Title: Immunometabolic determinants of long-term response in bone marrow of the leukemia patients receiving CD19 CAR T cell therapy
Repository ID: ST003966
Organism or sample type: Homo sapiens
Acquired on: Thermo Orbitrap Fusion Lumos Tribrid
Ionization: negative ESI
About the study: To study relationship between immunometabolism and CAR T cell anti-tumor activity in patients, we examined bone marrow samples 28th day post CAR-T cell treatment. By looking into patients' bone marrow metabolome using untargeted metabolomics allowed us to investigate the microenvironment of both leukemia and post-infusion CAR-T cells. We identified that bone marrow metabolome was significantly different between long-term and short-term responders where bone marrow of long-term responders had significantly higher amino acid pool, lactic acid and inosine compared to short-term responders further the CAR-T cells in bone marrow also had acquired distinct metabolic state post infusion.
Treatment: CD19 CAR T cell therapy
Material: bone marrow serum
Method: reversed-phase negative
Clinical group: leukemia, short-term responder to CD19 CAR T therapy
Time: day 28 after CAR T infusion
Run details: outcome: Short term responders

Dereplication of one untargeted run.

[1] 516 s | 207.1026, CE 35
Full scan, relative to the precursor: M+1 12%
abundant (over 50%): m/z 44.998 [CHO2-],68.995,92.995,109.029 [C6H5O2- loss of C6H10O],116.995,207.102 [C12H15O3- (precursor)]
less abundant (15 to 50%): m/z 73.946,81.034 [C5H5O-],118.992,122.037 [C7H6O2-•]
Assignment: C12H15O3-; most likely C12H16O3 as [M-H]-. No structure assigned.
Structure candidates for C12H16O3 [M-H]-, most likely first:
3-hydroxy-2-methyl-5-pentylcyclohexa-2,5-diene-1,4-dione, CCCCCC1=CC(=O)C(C)=C(O)C1=O (8%)
CCC(C)CC(=O)c1cc(O)ccc1O (in silico) (5%)
1-(2,5-dihydroxyphenyl)-2,3-dimethylbutan-1-one, CC(C)C(C)C(=O)c1cc(O)ccc1O (4%)
not listed (83%)

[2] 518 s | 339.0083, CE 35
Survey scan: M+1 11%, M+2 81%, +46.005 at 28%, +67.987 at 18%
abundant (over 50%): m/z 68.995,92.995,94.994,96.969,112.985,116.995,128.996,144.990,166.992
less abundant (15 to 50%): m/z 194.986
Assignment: Unknown.

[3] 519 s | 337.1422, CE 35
abundant (over 50%): m/z 78.959 [O3P-],96.969 [H2O4P-]
low abundance (up to 15%): m/z 116.995,173.001,193.007,213.013
Assignment: C14H26O7P-; most likely C14H27O7P as [M-H]-. No structure assigned.

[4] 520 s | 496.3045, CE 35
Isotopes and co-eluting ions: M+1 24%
abundant (over 50%): m/z 271.227 [C16H31O3-]
low abundance (up to 15%): m/z 78.959 [O3P-],112.985,168.043,224.069 [C7H15NO5P-],272.231,496.305 [C23H47NO8P- (precursor)]
Assignment: The ion is C23H47NO8P-.

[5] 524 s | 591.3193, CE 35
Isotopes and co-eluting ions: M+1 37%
abundant (over 50%): m/z 120.082 [C8H10N-],124.076 [C7H10NO-],257.165 [C16H21N2O-]
less abundant (15 to 50%): m/z 134.097 [C9H12N-],253.171 [C17H21N2-],289.155 [C16H21N2O3-],591.318 [C33H43N4O6- (precursor)]
low abundance (up to 15%): m/z 166.087 [C9H12NO2-],245.165 [C15H21N2O-],466.234
Assignment: C33H43N4O6-; most likely C33H44N4O6 as [M-H]-. No structure assigned. Likely class: Tetrapyrroles and derivatives.
Structure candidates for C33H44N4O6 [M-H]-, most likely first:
Urobilinogen, CCC1=C(C)C(Cc2[nH]c(Cc3[nH]c(CC4NC(=O)C(C)=C4CC)c(C)c3CCC(=O)O)c(CCC(=O)O)c2C)NC1=O (43%)
CCC1=C(C)C(Cc2[nH]c(Cc3[nH]c(CC4NC(=O)C(CC)=C4C)c(C)c3CCC(=O)O)c(CCC(=O)O)c2C)NC1=O (6%)
not listed (51%)

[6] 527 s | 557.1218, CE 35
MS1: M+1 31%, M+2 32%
abundant (over 50%): m/z 381.089 [C22H18ClO4-]
less abundant (15 to 50%): m/z 113.024 [C5H5O3-]
low abundance (up to 15%): m/z 71.013 [C3H3O2-],85.029 [C4H5O2-],95.013 [C5H3O2-],99.008 [C4H3O3-],281.248,353.094 [C21H18ClO3-],363.078 [C22H16ClO3-],557.122 [C28H26ClO10- (precursor)]
Assignment: C28H26ClO10-; most likely C28H27ClO10 as [M-H]-. No structure assigned.

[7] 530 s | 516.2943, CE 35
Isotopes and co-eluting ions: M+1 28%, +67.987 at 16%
abundant (over 50%): m/z 74.024 [C2H4NO2-]
less abundant (15 to 50%): m/z 448.306,516.293 [C27H43NNaO7- (precursor)]
low abundance (up to 15%): m/z 112.985 [C2H2NaO4-],386.305,449.309,470.287 [C26H41NNaO5- loss of CH2O2]
Assignment: The ion is C27H43NNaO7-. Likely class: Steroids and steroid derivatives. This ion alone may not settle the call.

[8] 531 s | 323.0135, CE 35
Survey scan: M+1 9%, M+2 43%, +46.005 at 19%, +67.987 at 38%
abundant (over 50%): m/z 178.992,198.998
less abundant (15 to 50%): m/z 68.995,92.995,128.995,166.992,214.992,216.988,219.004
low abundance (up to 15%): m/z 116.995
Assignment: No annotation.

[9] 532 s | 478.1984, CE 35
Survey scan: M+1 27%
abundant (over 50%): m/z 180.066 [C9H10NO3-],253.134 [C16H17N2O-],285.123 [C16H17N2O3-]
less abundant (15 to 50%): m/z 112.985,116.928,148.076 [C9H10NO-],152.071 [C8H10NO2-],213.102 [C13H13N2O-],241.134 [C15H17N2O-],478.196 [C26H28N3O6- (precursor)]
Assignment: The ion is C26H28N3O6-. Likely class: Tetrapyrroles and derivatives.

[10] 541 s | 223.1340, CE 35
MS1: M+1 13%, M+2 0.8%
abundant (over 50%): m/z 179.143 [C12H19O- loss of CO2],223.133 [C13H19O3- (precursor)]
less abundant (15 to 50%): m/z 107.050 [C7H7O-],116.995
low abundance (up to 15%): m/z 68.995,92.995,96.960,97.065 [C6H9O-],154.992,163.112 [C11H15O- loss of C2H4O2]
Assignment: C13H19O3-; most likely C13H20O3 as [M-H]-. No structure assigned.

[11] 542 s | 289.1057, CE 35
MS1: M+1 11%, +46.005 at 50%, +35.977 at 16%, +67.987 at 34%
abundant (over 50%): m/z 191.104 [C10H16NaO2- loss of C4H2O3],245.115 [C13H18NaO3- loss of CO2]
less abundant (15 to 50%): m/z 150.104 [C10H14O-•],151.112 [C10H15O-]
low abundance (up to 15%): m/z 92.995 [C3H2NaO2-],116.995,154.992,173.094 [C10H14NaO-],204.988,289.104 [C14H18NaO5- (precursor)]
Assignment: C14H18NaO5-; most likely C14H20O5 as [M+Na-2H]-. No structure assigned. This ion alone may not settle the call.

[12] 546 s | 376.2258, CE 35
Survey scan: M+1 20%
abundant (over 50%): m/z 78.959 [O3P-]
low abundance (up to 15%): m/z 376.225 [C18H35NO5P- (precursor)]
Assignment: C18H35NO5P-; most likely C18H36NO5P as [M-H]-. No structure assigned. Likely class: Organic phosphoric acids and derivatives.

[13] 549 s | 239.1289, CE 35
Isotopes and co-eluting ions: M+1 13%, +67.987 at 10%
abundant (over 50%): m/z 195.138 [C12H19O2- loss of CO2]
less abundant (15 to 50%): m/z 96.960,101.060 [C5H9O2-],109.065 [C7H9O-],111.081 [C7H11O-],139.039 [C7H7O3-],154.063 [C8H10O3-•],167.143 [C11H19O- loss of C2O3]
low abundance (up to 15%): m/z 138.068 [C8H10O2-•],140.995
Assignment: C13H19O4-; most likely C13H20O4 as [M-H]-. No structure assigned.

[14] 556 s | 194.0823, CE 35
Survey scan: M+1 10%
abundant (over 50%): m/z 194.081 [C10H12NO3- (precursor)]
less abundant (15 to 50%): m/z 44.998 [CHO2-],45.993,103.931
low abundance (up to 15%): m/z 75.936,91.931,93.947,104.928,149.060 [C9H9O2- loss of CH3NO],179.058 [C9H9NO3-•]
Assignment: C10H12NO3-; most likely C10H13NO3 as [M-H]-. No structure assigned.

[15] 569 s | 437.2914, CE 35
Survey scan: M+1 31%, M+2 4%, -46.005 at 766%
abundant (over 50%): m/z 391.285 [C24H39O4- loss of CH2O2]
low abundance (up to 15%): m/z 112.985,252.989,272.995,290.985,293.001,345.279 [C23H37O2- loss of C2H4O4],392.288
Assignment: The ion is C25H41O6-. Likely class: Steroids and steroid derivatives. This ion alone may not settle the call.

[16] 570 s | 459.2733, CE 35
abundant (over 50%): m/z 391.284 [C24H39O4- loss of CHNaO2]
less abundant (15 to 50%): m/z 311.168,459.272 [C25H40NaO6- (precursor)]
low abundance (up to 15%): m/z 116.928,152.996,174.955,222.998,250.993,270.999,274.992
Assignment: The ion is C25H40NaO6-. This ion alone may not settle the call.

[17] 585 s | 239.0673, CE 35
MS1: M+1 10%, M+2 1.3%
abundant (over 50%): m/z 207.040 [C9H7N2O4- loss of CH4O],239.066 [C10H11N2O5- (precursor)]
less abundant (15 to 50%): m/z 45.993
low abundance (up to 15%): m/z 96.960,123.032 [C6H5NO2-•],150.055 [C8H8NO2- loss of C2H3NO3],151.076 [C9H11O2- loss of CN2O3],164.071 [C9H10NO2- loss of CHNO3],177.042 [C9H7NO3-•],179.070
Assignment: The ion is C10H11N2O5-. Likely class: Phenols.

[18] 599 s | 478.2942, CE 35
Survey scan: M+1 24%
abundant (over 50%): m/z 253.216 [C16H29O2-]
low abundance (up to 15%): m/z 78.959 [O3P-],224.068 [C7H15NO5P-],254.220,478.292 [C23H45NO7P- (precursor)]
Assignment: C23H45NO7P-; most likely C23H46NO7P as [M-H]-. No structure assigned. Likely class: Glycerophospholipids.
Structure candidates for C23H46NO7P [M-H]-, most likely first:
CCCCCCC=CCCCCCCCC(=O)OCC(O)COP(=O)(O)OCCN(C)C (in silico) (15%)
not listed (85%)

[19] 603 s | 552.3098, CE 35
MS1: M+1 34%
abundant (over 50%): m/z 78.959 [O3P-],224.068 [C7H15NO5P-],283.242 [C21H31-],327.232 [C22H31O2-]
less abundant (15 to 50%): m/z 168.042 [C4H11NO4P-],242.079 [C7H17NO6P-],492.344,552.308 [C29H47NO7P- (precursor)]
low abundance (up to 15%): m/z 152.995 [C3H6O5P-],229.195 [C17H25-]
Assignment: The ion is C29H47NO7P-. Likely class: Glycerophospholipids.

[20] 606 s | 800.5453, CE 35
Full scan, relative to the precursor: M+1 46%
abundant (over 50%): m/z 279.232 [C18H31O2-]
less abundant (15 to 50%): m/z 255.232 [C16H31O2-]
low abundance (up to 15%): m/z 78.959 [O3P-],168.042 [C4H11NO4P-],224.068,742.537 [C41H77NO8P- loss of C2H2O2]
Assignment: C43H79NO10P-; most likely C42H78NO8P as [M+HCOO]-. No structure assigned. Likely class: Glycerophospholipids.

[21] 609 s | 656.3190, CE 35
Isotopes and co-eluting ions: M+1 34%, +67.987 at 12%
abundant (over 50%): m/z 112.985 [C2H2NaO4-]
Assignment: The ion is C30H52NNaO11P-. This ion alone may not settle the call.

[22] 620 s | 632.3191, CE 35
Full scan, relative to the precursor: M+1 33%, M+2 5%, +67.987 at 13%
abundant (over 50%): m/z 112.985 [C2H2NaO4-]
low abundance (up to 15%): m/z 279.232
Assignment: The ion is C28H52NNaO11P-. This ion alone may not settle the call.

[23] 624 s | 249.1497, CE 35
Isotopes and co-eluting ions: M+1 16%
abundant (over 50%): m/z 205.159 [C14H21O- loss of CO2],249.149 [C15H21O3- (precursor)]
less abundant (15 to 50%): m/z 116.995
low abundance (up to 15%): m/z 44.998 [CHO2-],68.995,70.993,92.995,112.985,140.995,228.988
Assignment: C15H21O3-; most likely C15H22O3 as [M-H]-. No structure assigned.

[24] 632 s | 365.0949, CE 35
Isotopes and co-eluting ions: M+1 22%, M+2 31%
abundant (over 50%): m/z 365.094 [C22H18ClO3- (precursor)]
less abundant (15 to 50%): m/z 201.055 [C12H9O3-],337.099 [C21H18ClO2- loss of CO]
low abundance (up to 15%): m/z 173.060 [C11H9O2-],184.052 [C12H8O2-•],186.031 [C11H6O3-•],199.076 [C13H11O2-],200.047 [C12H8O3-•],212.047 [C13H8O3-•],227.070 [C14H11O3-]
Assignment: [M-H]-, C22H19ClO3, O=C1C(=O)c2ccccc2C(O)=C1C1CCC(c2ccc(Cl)cc2)CC1, Atovaquone [level 2]. Compound class: Benzenoids > Naphthalenes.

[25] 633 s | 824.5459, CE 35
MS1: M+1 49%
abundant (over 50%): m/z 255.232 [C16H31O2-],301.216 [C20H29O2-],365.094 [C21H18O4P-]
less abundant (15 to 50%): m/z 257.226 [C19H29-],764.522
low abundance (up to 15%): m/z 78.959 [O3P-],168.042 [C4H11NO4P-],224.069 [C7H15NO5P-],303.232 [C20H31O2-],366.097
Assignment: Head-group and chain ions give phosphatidylcholine: PC 16:0_20:5, C44H78NO8P, [M+HCOO]-.

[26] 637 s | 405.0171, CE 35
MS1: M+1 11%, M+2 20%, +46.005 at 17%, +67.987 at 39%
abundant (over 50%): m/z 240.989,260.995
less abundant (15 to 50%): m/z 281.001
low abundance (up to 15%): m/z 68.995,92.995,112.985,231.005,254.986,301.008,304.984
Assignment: No confident match or formula.

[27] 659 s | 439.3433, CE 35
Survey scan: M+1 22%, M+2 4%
abundant (over 50%): m/z 215.164 [C12H23O3-],439.342 [C26H47O5- (precursor)]
less abundant (15 to 50%): m/z 113.097 [C7H13O-],141.091 [C8H13O2-],159.102 [C8H15O3-],169.159 [C11H21O-],197.154 [C12H21O2-],279.232 [C18H31O2-],297.242 [C18H33O3-]
low abundance (up to 15%): m/z 157.086 [C8H13O3-]
Assignment: C26H47O5-; most likely C26H48O5 as [M-H]-. No structure assigned.

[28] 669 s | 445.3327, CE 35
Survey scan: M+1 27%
abundant (over 50%): m/z 445.332 [C28H45O4- (precursor)]
low abundance (up to 15%): m/z 59.013 [C2H3O2-],83.050 [C5H7O-],97.065 [C6H9O-],205.159 [C14H21O-],222.161 [C14H22O2-•],223.169 [C14H23O2-],383.331 [C27H43O- loss of CH2O3],401.342 [C27H45O2- loss of CO2],427.321
Assignment: C28H45O4-; most likely C28H46O4 as [M-H]-. No structure assigned.

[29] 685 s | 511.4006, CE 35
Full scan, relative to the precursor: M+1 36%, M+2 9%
abundant (over 50%): m/z 511.400 [C30H55O6- (precursor)]
less abundant (15 to 50%): m/z 59.013 [C2H3O2-],279.232 [C18H31O2-],281.247 [C18H33O2-],451.379
low abundance (up to 15%): m/z 141.128 [C9H17O-],169.159 [C11H21O-],297.243 [C18H33O3-],306.999,449.399
Assignment: The ion is C30H55O6-.

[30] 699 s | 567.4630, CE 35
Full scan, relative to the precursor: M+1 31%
abundant (over 50%): m/z 251.201 [C16H27O2-],315.253 [C18H35O4-],567.462 [C34H63O6- (precursor)]
less abundant (15 to 50%): m/z 269.211 [C16H29O3-],279.232 [C18H31O2-],283.263 [C18H35O2-],297.243 [C18H33O3-],313.238 [C18H33O4-]
low abundance (up to 15%): m/z 253.216 [C16H29O2-],549.451 [C34H61O5- loss of H2O]
Assignment: C34H63O6-; most likely C34H64O6 as [M-H]-. No structure assigned.

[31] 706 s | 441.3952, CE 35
abundant (over 50%): m/z 281.247 [C18H33O2-],441.394 [C27H53O4- (precursor)]
less abundant (15 to 50%): m/z 141.128 [C9H17O-],266.985,316.982
low abundance (up to 15%): m/z 116.995,185.118 [C10H17O3-],257.002,297.242 [C18H33O3-],336.987
Assignment: C27H53O4-; most likely C27H54O4 as [M-H]-. No structure assigned. Likely class: Fatty Acyls.

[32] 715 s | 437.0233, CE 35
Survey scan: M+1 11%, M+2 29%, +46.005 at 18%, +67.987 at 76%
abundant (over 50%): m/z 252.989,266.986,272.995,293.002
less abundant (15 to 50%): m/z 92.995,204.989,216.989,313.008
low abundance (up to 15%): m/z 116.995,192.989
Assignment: Unassigned.

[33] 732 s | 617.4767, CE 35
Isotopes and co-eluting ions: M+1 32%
abundant (over 50%): m/z 617.475 [C36H66NaO6- (precursor)]
less abundant (15 to 50%): m/z 281.247 [C18H33O2-],305.209 [C17H30NaO3-],313.238 [C18H33O4-]
low abundance (up to 15%): m/z 171.102 [C9H15O3-],183.100 [C8H16NaO3-],193.084 [C9H14NaO3-],222.086,317.209,319.225 [C18H32NaO3-]
Assignment: C36H66NaO6-; most likely C36H68O6 as [M+Na-2H]-. No structure assigned. Likely class: Fatty Acyls. This ion alone may not settle the call.
